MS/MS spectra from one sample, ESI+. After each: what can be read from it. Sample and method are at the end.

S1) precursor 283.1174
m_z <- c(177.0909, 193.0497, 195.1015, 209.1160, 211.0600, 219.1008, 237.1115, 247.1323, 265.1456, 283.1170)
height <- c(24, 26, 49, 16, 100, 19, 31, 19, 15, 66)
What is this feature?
The ion is C14H19O6+. Retention 237 s.
Candidates for C14H18O6 [M+H]+, with the chance of each: 0.10 CC1CCC2C(=O)C(=O)OC3OC4(C)CCC1C32OO4 | 0.90 other

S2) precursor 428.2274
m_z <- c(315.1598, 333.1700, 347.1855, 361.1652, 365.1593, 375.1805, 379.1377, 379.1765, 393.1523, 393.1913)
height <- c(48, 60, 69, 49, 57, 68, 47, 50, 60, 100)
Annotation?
Ion C21H34NO8+, likely [M+NH4]+ of C21H30O8; structure open. Retention 426 s.

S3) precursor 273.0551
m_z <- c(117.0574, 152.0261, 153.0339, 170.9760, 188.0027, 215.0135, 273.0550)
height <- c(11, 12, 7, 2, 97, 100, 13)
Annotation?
Best ion formula, uncertain: C12H15Cl2N2O+. Retention 408 s.

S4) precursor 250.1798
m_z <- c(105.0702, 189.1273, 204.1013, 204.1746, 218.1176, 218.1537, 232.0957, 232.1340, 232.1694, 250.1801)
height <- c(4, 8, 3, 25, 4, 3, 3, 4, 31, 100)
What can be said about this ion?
Ion C15H24NO2+, likely [M+H]+ of C15H23NO2; structure open. Retention 262 s.

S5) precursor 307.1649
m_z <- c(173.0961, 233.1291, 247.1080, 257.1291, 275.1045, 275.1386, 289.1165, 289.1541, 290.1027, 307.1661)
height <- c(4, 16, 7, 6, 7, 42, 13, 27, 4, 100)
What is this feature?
The ion is C16H23N2O4+. Retention 246 s.

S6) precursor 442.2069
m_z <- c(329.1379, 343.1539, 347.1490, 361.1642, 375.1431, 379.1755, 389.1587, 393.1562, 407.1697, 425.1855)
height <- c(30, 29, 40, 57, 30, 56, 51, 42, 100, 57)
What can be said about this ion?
Main product ions: 407.1697 C21H27O8+, 389.1587 C21H25O7+, 379.1755 C20H27O7+, 361.1642 C20H25O6+, 347.1490 C19H23O6+, 329.1379 C19H21O5+. Ion C21H32NO9+, likely [M+NH4]+ of C21H28O9; structure open. Retention 363 s.

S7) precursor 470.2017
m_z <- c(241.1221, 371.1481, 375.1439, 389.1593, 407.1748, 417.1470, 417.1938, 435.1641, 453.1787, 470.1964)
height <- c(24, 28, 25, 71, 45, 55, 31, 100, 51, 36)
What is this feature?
Ion C22H32NO10+, likely [M+NH4]+ of C22H28O10; structure open. Retention 311 s.

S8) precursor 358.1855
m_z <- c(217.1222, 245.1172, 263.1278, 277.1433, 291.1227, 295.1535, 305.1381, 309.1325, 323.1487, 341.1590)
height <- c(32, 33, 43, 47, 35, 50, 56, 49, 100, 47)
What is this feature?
Ion C17H28NO7+, likely [M+NH4]+ of C17H24O7; structure open. Retention 350 s.

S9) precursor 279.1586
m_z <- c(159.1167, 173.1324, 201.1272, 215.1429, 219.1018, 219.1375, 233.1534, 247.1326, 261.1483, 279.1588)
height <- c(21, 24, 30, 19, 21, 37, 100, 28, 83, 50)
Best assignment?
Assigned ions: 261.1483 C16H21O3+, 233.1534 C15H21O2+, 219.1375 C14H19O2+. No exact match. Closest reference: parthenolide, C=C1C(=O)OC2C1CCC(C)=CCCC1(C)OC21 ([M+H]+ 249.1485), shifted by +30.0106 (+CH2O). 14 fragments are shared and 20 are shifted. That gives C16H22O4 ([M+H]+). The scaffold is a hypothesis. Retention 460 s.

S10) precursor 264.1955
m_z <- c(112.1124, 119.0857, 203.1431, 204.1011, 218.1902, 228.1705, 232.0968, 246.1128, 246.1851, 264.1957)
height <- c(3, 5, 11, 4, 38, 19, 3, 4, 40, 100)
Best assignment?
Ion C16H26NO2+, likely [M+H]+ of C16H25NO2; structure open. Retention 305 s.

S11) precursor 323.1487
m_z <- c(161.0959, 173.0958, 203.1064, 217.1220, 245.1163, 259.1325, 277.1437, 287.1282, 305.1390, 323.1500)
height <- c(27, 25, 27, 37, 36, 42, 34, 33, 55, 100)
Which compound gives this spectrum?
Peaks explained: 305.1390 C17H21O5+, 287.1282 C17H19O4+, 277.1437 C16H21O4+, 259.1325 C16H19O3+, 245.1163 C15H17O3+, 217.1220 C14H17O2+. The ion is C17H23O6+. Retention 312 s.

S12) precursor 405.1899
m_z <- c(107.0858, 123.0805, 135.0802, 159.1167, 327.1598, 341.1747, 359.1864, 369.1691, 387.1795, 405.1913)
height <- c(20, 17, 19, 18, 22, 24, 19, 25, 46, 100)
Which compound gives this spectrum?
Fragment formulas: 387.1795 C22H27O6+, 369.1691 C22H25O5+, 341.1747 C21H25O4+. The ion is C22H29O7+. Retention 404 s.

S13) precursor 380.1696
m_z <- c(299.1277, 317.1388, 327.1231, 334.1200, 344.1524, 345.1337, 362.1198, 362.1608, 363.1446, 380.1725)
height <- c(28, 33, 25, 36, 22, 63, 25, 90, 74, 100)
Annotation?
The ion is C19H26NO7+. Retention 258 s.

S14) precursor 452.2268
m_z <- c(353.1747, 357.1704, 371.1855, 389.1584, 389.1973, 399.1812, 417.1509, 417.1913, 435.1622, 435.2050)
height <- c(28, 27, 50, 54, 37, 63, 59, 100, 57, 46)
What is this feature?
Assigned ions: 417.1913 C23H29O7+, 399.1812 C23H27O6+, 371.1855 C22H27O5+, 357.1704 C21H25O5+, 353.1747 C22H25O4+. Ion C23H34NO8+, likely [M+NH4]+ of C23H30O8; structure open. Retention 386 s.

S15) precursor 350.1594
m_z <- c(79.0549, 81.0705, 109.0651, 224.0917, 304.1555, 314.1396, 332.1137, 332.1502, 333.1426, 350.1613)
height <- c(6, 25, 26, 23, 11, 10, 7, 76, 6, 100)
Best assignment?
Fragments: 332.1502 C18H22NO5+, 224.0917 C11H14NO4+, 109.0651 C7H9O+, 81.0705 C6H9+. The ion is C18H24NO6+. Retention 206 s.

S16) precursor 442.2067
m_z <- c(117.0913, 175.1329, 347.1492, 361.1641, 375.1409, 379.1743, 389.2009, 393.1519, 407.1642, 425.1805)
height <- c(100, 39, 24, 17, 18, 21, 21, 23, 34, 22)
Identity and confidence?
Ion C21H32NO9+, likely [M+NH4]+ of C21H28O9; structure open. Retention 427 s.

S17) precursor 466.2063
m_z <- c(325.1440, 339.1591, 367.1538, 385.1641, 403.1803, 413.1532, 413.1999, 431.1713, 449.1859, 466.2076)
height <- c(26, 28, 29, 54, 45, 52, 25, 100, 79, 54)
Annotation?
Ion C23H32NO9+, likely [M+NH4]+ of C23H28O9; structure open. Retention 331 s.

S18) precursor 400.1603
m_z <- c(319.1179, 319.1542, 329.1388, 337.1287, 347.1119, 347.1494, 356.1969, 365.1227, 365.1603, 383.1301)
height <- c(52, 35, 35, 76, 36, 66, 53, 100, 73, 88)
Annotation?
Ion C18H26NO9+, likely [M+NH4]+ of C18H22O9; structure open. Retention 224 s.

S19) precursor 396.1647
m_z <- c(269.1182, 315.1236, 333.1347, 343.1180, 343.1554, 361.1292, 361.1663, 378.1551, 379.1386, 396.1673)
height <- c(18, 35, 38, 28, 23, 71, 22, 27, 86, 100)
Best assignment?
The ion is C19H26NO8+. Retention 215 s.

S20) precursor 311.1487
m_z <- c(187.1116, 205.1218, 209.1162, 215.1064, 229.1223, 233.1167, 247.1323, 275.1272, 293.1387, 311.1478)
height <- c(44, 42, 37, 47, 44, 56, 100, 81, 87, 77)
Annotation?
Ion C16H23O6+, likely [M+H]+ of C16H22O6; structure open. Retention 274 s.

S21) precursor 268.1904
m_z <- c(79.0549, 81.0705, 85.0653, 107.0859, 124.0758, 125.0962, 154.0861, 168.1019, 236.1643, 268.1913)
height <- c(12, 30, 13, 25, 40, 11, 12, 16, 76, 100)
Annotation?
Assigned ions: 236.1643 C14H22NO2+, 168.1019 C9H14NO2+, 124.0758 C7H10NO+, 107.0859 C8H11+, 85.0653 C5H9O+, 81.0705 C6H9+. The ion is C15H26NO3+. Retention 282 s.
Candidates for C15H25NO3 [M+H]+, with the chance of each: 0.10 COCC1(CO)C(=O)C2CCN1C(C1CCCC1)C2 | 0.03 COCC1(CO)C(=O)C2(C3CCCC3)CCN1CC2 | 0.87 other

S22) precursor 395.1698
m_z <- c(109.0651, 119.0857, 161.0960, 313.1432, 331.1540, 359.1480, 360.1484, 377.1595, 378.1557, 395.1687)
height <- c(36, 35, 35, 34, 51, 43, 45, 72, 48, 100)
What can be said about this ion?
Fragment formulas: 377.1595 C20H25O7+, 359.1480 C20H23O6+, 331.1540 C19H23O5+, 109.0651 C7H9O+. Ion C20H27O8+, likely [M+H]+ of C20H26O8; structure open. Retention 349 s.

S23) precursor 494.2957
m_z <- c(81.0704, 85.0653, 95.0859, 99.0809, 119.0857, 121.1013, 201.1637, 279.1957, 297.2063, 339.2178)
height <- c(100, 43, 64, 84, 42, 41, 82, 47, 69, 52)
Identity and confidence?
Ion C23H44NO10+, likely [M+NH4]+ of C23H40O10; structure open. Retention 447 s.

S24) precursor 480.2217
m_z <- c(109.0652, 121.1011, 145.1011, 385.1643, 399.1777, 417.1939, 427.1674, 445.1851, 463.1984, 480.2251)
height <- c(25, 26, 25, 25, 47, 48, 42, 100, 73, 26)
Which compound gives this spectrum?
Fragments: 445.1851 C24H29O8+, 385.1643 C22H25O6+. Ion C24H34NO9+, likely [M+NH4]+ of C24H30O9; structure open. Retention 394 s.

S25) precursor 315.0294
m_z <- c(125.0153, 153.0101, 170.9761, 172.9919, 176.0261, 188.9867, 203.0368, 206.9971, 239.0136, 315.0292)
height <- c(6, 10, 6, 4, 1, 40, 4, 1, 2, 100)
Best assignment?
Fragments: 203.0368 C11H8ClN2+, 188.9867 C8H7Cl2O+, 172.9919 C8H7Cl2+, 170.9761 C8H5Cl2+, 153.0101 C8H6ClO+, 125.0153 C7H6Cl+. Ion C13H13Cl2N2O3+, likely [M+H]+ of C13H12Cl2N2O3; structure open. Retention 313 s.
Candidates for C13H12Cl2N2O3 [M+H]+, with the chance of each: 0.17 O=C(CO)OC(Cn1ccnc1)c1ccc(Cl)cc1Cl (in silico) | 0.08 2-[1-(2,4-dichlorophenyl)-2-imidazol-1-ylethoxy]acetic acid, O=C(O)COC(Cn1ccnc1)c1ccc(Cl)cc1Cl | 0.75 other

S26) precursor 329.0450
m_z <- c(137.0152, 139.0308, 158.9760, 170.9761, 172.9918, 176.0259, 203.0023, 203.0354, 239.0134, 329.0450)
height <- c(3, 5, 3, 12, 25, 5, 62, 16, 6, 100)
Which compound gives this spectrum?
Ion C14H15Cl2N2O3+, likely [M+H]+ of C14H14Cl2N2O3; structure open. Retention 376 s.
Candidates for C14H14Cl2N2O3 [M+H]+, with the chance of each: 0.15 COCC(=O)OC(Cn1ccnc1)c1ccc(Cl)cc1Cl (in silico) | 0.05 COC(=O)COC(Cn1ccnc1)c1ccc(Cl)cc1Cl (in silico) | 0.80 other

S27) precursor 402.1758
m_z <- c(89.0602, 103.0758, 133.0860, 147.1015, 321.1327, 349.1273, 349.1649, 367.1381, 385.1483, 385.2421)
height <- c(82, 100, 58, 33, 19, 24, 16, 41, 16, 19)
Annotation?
Ion C18H28NO9+, likely [M+NH4]+ of C18H24O9; structure open. Retention 250 s.

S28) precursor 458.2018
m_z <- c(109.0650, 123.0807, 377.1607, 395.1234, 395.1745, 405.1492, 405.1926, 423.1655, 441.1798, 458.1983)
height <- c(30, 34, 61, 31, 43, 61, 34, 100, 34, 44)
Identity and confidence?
Ion C21H32NO10+, likely [M+NH4]+ of C21H28O10; structure open. Retention 317 s.

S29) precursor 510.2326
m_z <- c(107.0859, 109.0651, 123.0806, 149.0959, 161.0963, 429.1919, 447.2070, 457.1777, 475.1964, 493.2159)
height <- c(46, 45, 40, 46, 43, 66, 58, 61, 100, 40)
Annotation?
The ion is C25H36NO10+. Retention 388 s.

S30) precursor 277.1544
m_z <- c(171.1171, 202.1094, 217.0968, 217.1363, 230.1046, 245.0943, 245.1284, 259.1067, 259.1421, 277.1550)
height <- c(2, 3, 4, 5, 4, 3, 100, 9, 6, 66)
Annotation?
Best ion formula, uncertain: C15H21N2O3+. Retention 237 s.
Candidates for C15H20N2O3 [M+H]+, with the chance of each: 0.18 COC12ONC(c3ccccc3O)C1N1CCC2CC1 | 0.82 other

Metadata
Source given for the study: environmental samples
Mass spectrometer: Q Exactive
Preparation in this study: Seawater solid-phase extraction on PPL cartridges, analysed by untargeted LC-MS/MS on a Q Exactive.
Material: coastal sea water DOM
Extract: PPL solid-phase extraction
Dataset: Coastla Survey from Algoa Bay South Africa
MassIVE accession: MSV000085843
